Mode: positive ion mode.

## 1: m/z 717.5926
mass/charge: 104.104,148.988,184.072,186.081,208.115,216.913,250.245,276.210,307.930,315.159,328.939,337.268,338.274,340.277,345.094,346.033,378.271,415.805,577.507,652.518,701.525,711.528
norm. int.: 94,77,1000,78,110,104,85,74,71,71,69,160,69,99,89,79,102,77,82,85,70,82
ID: Level 3: SM 35:1;O2 | C40H81N2O6P | [M+H]+. Only the total of carbons and double bonds is known. tR 7.9 min.

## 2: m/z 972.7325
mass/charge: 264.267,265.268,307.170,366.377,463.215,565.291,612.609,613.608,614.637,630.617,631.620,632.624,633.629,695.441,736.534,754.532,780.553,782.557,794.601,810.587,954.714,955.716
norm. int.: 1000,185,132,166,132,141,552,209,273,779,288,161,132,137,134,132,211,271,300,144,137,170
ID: C54H102NO13+; most likely C54H101NO13 as [M+H]+. No structure assigned. Estimated probability 0.98. tR 8.7 min.
Peaks:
  264.267: C18H34N+
  307.170: C21H23O2+
  463.215: C21H35O11+
  612.609: C42H78NO+
  630.617: C42H80NO2+
  754.532: C38H76NO13+
  782.557: C40H80NO13+
  794.601: C42H84NO12+
  810.587: C46H82O11+•

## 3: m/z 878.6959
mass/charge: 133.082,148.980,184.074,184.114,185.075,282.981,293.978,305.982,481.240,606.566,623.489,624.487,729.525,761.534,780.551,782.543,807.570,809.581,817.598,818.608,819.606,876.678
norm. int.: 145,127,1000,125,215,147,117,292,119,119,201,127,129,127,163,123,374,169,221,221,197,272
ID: Lipid: PC O-44:5 (C52H96NO7P, [M+H]+). tR 9.2 min.

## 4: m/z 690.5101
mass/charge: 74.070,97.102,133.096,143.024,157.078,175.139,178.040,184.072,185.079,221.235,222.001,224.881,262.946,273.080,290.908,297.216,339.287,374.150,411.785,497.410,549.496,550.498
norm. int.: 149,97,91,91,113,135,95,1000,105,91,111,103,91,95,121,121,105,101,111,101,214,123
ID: The ion is best explained as C37H73NO8P+. tR 9.5 min.
Peaks:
  97.102: C7H13+
  339.287: C21H39O3+
  497.410: C30H58O3P+
  550.498: C31H69NO4P+

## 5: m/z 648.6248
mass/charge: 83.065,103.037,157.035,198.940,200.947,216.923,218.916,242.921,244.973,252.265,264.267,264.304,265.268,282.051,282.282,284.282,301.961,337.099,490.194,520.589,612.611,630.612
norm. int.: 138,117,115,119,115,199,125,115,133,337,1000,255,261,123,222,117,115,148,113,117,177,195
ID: Lipid: Cer 18:1;O2/24:1 (C42H81NO3, [M+H]+). Double-bond positions are not determined. tR 11.9 min.
Peaks:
  264.267: C18H34N+
  612.611: C42H78NO+

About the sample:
Acquired on: maXis
Method: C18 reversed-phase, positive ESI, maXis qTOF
Run type: blank
Study: Cross Sectional CF Sputum Samples
Accession: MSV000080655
